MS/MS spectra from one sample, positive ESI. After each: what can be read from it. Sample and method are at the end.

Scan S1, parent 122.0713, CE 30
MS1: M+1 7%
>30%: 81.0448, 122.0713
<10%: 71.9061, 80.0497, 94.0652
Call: Composition C6H8N3+; not identified further. (p = 1.00). RT 6.6 min.
Peak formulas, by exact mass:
80.0497 C5H6N+ (loss of CH2N2)
81.0448 C4H5N2+ (loss of C2H3N)
122.0713 C6H8N3+ precursor

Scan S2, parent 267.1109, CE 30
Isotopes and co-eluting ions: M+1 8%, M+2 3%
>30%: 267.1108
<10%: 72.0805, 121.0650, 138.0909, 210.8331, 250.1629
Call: Composition C11H20KN2O3+; not identified further. Another ion of the same compound would help confirm this. (p = 0.97). RT 7.1 min.
Peak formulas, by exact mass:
72.0805 C4H10N+ (loss of C7H10KNO3)
121.0650 C8H9O+ (loss of C3H11KN2O2)
138.0909 C8H12NO+ (loss of C3H8KNO2)
267.1108 C11H20KN2O3+ precursor

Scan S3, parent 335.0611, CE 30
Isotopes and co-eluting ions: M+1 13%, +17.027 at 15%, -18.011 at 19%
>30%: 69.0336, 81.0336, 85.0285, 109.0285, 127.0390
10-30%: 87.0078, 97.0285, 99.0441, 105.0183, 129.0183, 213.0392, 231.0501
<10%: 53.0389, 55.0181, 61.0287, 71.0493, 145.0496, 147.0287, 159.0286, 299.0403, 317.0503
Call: Best ion formula, uncertain: C12H15O11+. (p = 0.75). RT 6.7 min.
Peak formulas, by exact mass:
53.0389 C4H5+
55.0181 C3H3O+
69.0336 C4H5O+
71.0493 C4H7O+
81.0336 C5H5O+
85.0285 C4H5O2+
87.0078 C3H3O3+
97.0285 C5H5O2+
99.0441 C5H7O2+
105.0183 C3H5O4+
109.0285 C6H5O2+
127.0390 C6H7O3+
129.0183 C5H5O4+
145.0496 C6H9O4+ (loss of C6H6O7)
147.0287 C5H7O5+ (loss of C7H8O6)
159.0286 C6H7O5+ (loss of C6H8O6)
213.0392 C9H9O6+ (loss of C3H6O5)
231.0501 C9H11O7+ (loss of C3H4O4)
299.0403 C12H11O9+ (loss of 2 H2O)
317.0503 C12H13O10+ (loss of H2O)

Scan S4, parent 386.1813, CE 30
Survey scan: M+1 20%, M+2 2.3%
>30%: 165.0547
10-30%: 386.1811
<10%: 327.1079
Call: C18H28NO8+; most likely C18H28NO8 as [M]+. No structure assigned. (p = 0.96). RT 6.7 min.
Possible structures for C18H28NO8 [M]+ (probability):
C[N+](C)(C)CCOC(=O)c1ccc(OC2OC(CO)C(O)C(O)C2O)cc1 (in silico) 17%
C[N+](C)(C)CCOC(=O)c1ccccc1OC1OC(CO)C(O)C(O)C1O (in silico) 4%
other 79%
Peak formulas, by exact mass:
165.0547 C9H9O3+
327.1079 C15H19O8+ (loss of C3H9N)
386.1811 C18H28NO8+ precursor

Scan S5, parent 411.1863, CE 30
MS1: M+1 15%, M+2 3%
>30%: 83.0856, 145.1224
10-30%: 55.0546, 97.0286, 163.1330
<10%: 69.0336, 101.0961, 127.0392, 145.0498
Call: C17H31O11+; most likely C17H30O11 as [M+H]+. No structure assigned. (p = 0.87). RT 6.6 min.
Peak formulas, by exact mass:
55.0546 C4H7+
69.0336 C4H5O+
83.0856 C6H11+
97.0286 C5H5O2+
101.0961 C6H13O+
127.0392 C6H7O3+
145.0498 C6H9O4+
145.1224 C8H17O2+
163.1330 C8H19O3+

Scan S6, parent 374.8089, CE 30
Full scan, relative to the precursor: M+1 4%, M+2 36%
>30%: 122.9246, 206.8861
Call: No annotation. RT 7.0 min.

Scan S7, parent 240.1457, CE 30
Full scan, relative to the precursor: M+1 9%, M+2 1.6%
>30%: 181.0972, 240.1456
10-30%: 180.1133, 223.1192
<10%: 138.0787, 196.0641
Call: C10H18N5O2+; most likely C10H17N5O2 as [M+H]+. No structure assigned. (p = 0.86). RT 6.6 min.
Peak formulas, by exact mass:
180.1133 C9H14N3O+ (loss of CH4N2O)
181.0972 C9H13N2O2+ (loss of CH5N3)
223.1192 C10H15N4O2+ (loss of NH3)
240.1456 C10H18N5O2+ precursor

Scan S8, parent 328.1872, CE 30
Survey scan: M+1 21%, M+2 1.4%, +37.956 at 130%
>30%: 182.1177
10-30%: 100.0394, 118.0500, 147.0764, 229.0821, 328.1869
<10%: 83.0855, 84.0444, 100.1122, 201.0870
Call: C15H26N3O5+; most likely C15H25N3O5 as [M+H]+. No structure assigned. (p = 0.98). RT 6.7 min.
Possible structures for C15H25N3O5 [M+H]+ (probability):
NC(=O)CCC(NC(=O)CCC(=O)NC1CCCCC1)C(=O)O (in silico) 22%
other 78%
Peak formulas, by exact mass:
84.0444 C4H6NO+
100.0394 C4H6NO2+
118.0500 C4H8NO3+
147.0764 C5H11N2O3+ (loss of C10H15NO2)
182.1177 C10H16NO2+ (loss of C5H10N2O3)
229.0821 C9H13N2O5+ (loss of C6H13N)
328.1869 C15H26N3O5+ precursor

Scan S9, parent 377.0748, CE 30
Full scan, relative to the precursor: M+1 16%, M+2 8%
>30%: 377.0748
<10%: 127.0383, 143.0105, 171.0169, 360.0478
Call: C15H18KN2O7+; most likely C15H18N2O7 as [M+K]+. No structure assigned. Another ion of the same compound would help confirm this. (p = 0.93). RT 6.7 min.
Peak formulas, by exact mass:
127.0383 C6H7O3+
143.0105 C4H8KO3+
171.0169 C4H8KN2O3+
360.0478 C15H15KNO7+ (loss of NH3)
377.0748 C15H18KN2O7+ precursor

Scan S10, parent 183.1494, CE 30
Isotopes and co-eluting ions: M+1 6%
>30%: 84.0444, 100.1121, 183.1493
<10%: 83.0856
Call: Composition C10H19N2O+; not identified further. Possibly formed in the source. (p = 1.00). RT 6.7 min.
Peak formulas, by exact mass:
83.0856 C6H11+ (loss of C4H8N2O)
84.0444 C4H6NO+ (loss of C6H13N)
100.1121 C6H14N+ (loss of C4H5NO)
183.1493 C10H19N2O+ precursor

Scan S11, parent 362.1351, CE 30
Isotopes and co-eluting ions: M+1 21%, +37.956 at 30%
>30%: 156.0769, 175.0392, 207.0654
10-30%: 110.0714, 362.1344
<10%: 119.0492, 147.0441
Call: C17H20N3O6+; most likely C17H19N3O6 as [M+H]+. No structure assigned. (p = 1.00). RT 7.1 min.
Possible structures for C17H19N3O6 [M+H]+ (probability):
COc1cc(C=CC(=O)NC(Cc2cnc[nH]2)C(=O)O)cc(OC)c1O (in silico) 17%
other 83%
Peak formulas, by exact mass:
110.0714 C5H8N3+
147.0441 C9H7O2+
156.0769 C6H10N3O2+
175.0392 C10H7O3+ (loss of C7H13N3O3)
207.0654 C11H11O4+ (loss of C6H9N3O2)
362.1344 C17H20N3O6+ precursor

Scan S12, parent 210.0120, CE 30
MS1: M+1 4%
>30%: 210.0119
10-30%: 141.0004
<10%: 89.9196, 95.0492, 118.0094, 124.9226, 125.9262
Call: Not annotated. RT 7.1 min.

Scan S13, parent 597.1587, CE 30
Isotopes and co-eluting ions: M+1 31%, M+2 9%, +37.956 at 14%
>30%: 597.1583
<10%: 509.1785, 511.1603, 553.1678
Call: C25H34KO14+; most likely C25H34O14 as [M+K]+. No structure assigned. Another ion of the same compound would help confirm this. (p = 0.92). RT 7.2 min.
Peak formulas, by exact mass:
509.1785 C23H34KO10+ (loss of C2O4)
553.1678 C24H34KO12+ (loss of CO2)
597.1583 C25H34KO14+ precursor

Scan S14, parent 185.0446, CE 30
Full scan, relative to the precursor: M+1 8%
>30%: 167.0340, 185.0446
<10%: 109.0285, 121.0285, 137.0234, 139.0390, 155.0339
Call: C8H9O5+; most likely C8H8O5 as [M+H]+. No structure assigned. (p = 0.93). RT 6.7 min.
Peak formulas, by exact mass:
109.0285 C6H5O2+ (loss of C2H4O3)
121.0285 C7H5O2+ (loss of CH2O2 + H2O)
139.0390 C7H7O3+ (loss of CH2O2)
155.0339 C7H7O4+ (loss of CH2O)
167.0340 C8H7O4+ (loss of H2O)
185.0446 C8H9O5+ precursor

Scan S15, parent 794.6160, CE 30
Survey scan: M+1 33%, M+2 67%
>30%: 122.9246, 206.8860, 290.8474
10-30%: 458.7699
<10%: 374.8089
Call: Unknown. RT 7.0 min.

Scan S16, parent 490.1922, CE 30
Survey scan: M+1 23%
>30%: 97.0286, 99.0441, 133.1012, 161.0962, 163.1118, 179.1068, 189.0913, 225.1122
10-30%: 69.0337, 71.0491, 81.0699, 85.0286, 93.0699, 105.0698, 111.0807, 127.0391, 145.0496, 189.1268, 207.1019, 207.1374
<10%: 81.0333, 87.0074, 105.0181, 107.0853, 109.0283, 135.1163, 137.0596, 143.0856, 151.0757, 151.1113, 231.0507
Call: C21H32NO12+; most likely C21H28O12 as [M+NH4]+. No structure assigned. (p = 0.99). RT 6.6 min.
Peak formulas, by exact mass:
69.0337 C4H5O+
71.0491 C4H7O+
81.0333 C5H5O+
81.0699 C6H9+
85.0286 C4H5O2+
93.0699 C7H9+
97.0286 C5H5O2+
99.0441 C5H7O2+
105.0181 C3H5O4+
105.0698 C8H9+
109.0283 C6H5O2+
111.0807 C7H11O+
127.0391 C6H7O3+
133.1012 C10H13+
137.0596 C8H9O2+
143.0856 C11H11+
145.0496 C6H9O4+
151.0757 C9H11O2+
161.0962 C11H13O+
163.1118 C11H15O+
179.1068 C11H15O2+
189.0913 C12H13O2+
189.1268 C13H17O+
207.1019 C12H15O3+
207.1374 C13H19O2+
225.1122 C12H17O4+
231.0507 C9H11O7+

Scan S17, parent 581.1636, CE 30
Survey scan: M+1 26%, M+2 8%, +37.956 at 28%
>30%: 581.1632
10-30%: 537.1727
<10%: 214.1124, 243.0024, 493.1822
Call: C25H34KO13+; most likely C25H34O13 as [M+K]+. No structure assigned. Another ion of the same compound would help confirm this. (p = 0.92). RT 6.8 min.
Peak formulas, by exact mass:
214.1124 C13H19K+•
537.1727 C24H34KO11+ (loss of CO2)
581.1632 C25H34KO13+ precursor

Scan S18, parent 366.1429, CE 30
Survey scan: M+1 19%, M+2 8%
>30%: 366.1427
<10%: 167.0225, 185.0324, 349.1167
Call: C15H25KN3O5+; most likely C15H25N3O5 as [M+K]+. No structure assigned. Another ion of the same compound would help confirm this. (p = 0.92). RT 6.7 min.
Peak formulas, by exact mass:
167.0225 C5H8KN2O2+ (loss of C10H17NO3)
185.0324 C5H10KN2O3+ (loss of C10H15NO2)
349.1167 C15H22KN2O5+ (loss of NH3)
366.1427 C15H25KN3O5+ precursor

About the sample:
Sample origin: Arabidopsis thaliana
Acquired on: Thermo Q Exactive HF hybrid Orbitrap
Sample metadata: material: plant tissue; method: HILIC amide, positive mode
Title: Arabidopsis Nit1 knockout metabolomics
Accession: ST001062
